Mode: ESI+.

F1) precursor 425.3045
369.2421:100[C24H33O3+ (C4H8 lost)] 135.0803:51[C9H11O+] 425.3044:35[precursor] 257.1169:31[C16H17O3+ (C12H24 lost)] 233.1535:25[C15H21O2+ (C13H20O lost)] 57.0703:20[C4H9+] 313.1796:19[C20H25O3+ (C8H16 lost)] 163.0752:18[C10H11O2+] 191.1429:12[C13H19O+] 135.0442:7[C8H7O2+] 107.0489:5[C7H7O+] 177.0912:4[C11H13O2+] 239.1073:2
Call: Composition C28H41O3+; not identified further. May be an in-source fragment. Confidence 0.99. tR 8.9 min.

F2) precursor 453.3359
57.0703:100[C4H9+] 367.2631:62[C25H35O2+ (C5H10O lost)] 453.3364:19[precursor] 311.2003:18[C21H27O2+ (C9H18O lost)] 109.1012:7[C8H13+] 195.1379:6[C12H19O2+] 167.1433:3 151.1480:3 283.2047:3 125.0958:3 313.2171:3 95.0855:2 257.1533:2 149.1329:2 397.2722:2
Call: Composition C30H45O3+; not identified further. Confidence 1.00. tR 8.5 min.

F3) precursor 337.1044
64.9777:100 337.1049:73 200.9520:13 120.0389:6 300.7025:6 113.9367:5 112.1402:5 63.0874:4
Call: Unknown. tR 9.0 min.

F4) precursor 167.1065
167.1066:100[precursor] 139.1115:32[C9H15O+ (CO lost)] 121.1009:24[C9H13+ (CH2O2 lost)] 93.0699:8[C7H9+ (C3H6O2 lost)] 125.0900:7 81.0698:7[C6H9+ (C4H6O2 lost)] 111.0803:7[C7H11O+ (C3H4O lost)] 97.0649:6[C6H9O+ (C4H6O lost)] 95.0856:5[C7H11+ (C3H4O2 lost)] 149.0959:5[C10H13O+ (H2O lost)] 152.8056:4 101.8676:3 64.0911:3 59.0495:3[C3H7O+ (C7H8O lost)] 55.0146:3 55.0174:2[C3H3O+ (C7H12O lost)]
Call: Ion C10H15O2+, likely [M+H]+ of C10H14O2; structure open. Confidence 0.91. tR 8.8 min.
Possible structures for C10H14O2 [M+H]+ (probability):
Nepetalactone, CC1=COC(=O)C2C(C)CCC12 0.30
1,3,5-trimethyl-4-oxocyclohex-2-ene-1-carbaldehyde, CC1=CC(C)(C=O)CC(C)C1=O 0.04
none of these 0.66

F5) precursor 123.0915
123.0916:100[precursor] 82.0653:2[C5H8N+ (C2H3N lost)] 72.9373:1 90.9477:1
Call: Composition C7H11N2+; not identified further. Confidence 1.00. tR 11.8 min.

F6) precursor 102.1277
102.1277:100[precursor] 60.0812:16[C3H10N+ (C3H6 lost)] 74.0967:11[C4H12N+ (C2H4 lost)] 58.0656:4[C3H8N+ (C3H8 lost)] 57.0704:4[C4H9+ (C2H7N lost)] 60.0642:3 59.0608:2 72.0810:2[C4H10N+ (C2H6 lost)] 60.0580:1
Call: Composition C6H16N+; not identified further. Likely class: Organonitrogen compounds. Confidence 1.00. tR 11.8 min.

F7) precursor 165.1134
107.0603:100[C6H7N2+ (C2H6N2 lost)] 148.0868:99[C8H10N3+ (NH3 lost)] 165.1134:76[precursor] 124.0868:52[C6H10N3+ (C2H3N lost)] 83.0604:46[C4H7N2+ (C4H6N2 lost)] 59.0608:8[C2H7N2+ (C6H6N2 lost)] 66.0341:5[C4H4N+ (C4H9N3 lost)]
Call: Composition C8H13N4+; not identified further. Confidence 1.00. tR 11.8 min.

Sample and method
Source given for the study: environmental samples
Mass spectrometer: Q Exactive
Study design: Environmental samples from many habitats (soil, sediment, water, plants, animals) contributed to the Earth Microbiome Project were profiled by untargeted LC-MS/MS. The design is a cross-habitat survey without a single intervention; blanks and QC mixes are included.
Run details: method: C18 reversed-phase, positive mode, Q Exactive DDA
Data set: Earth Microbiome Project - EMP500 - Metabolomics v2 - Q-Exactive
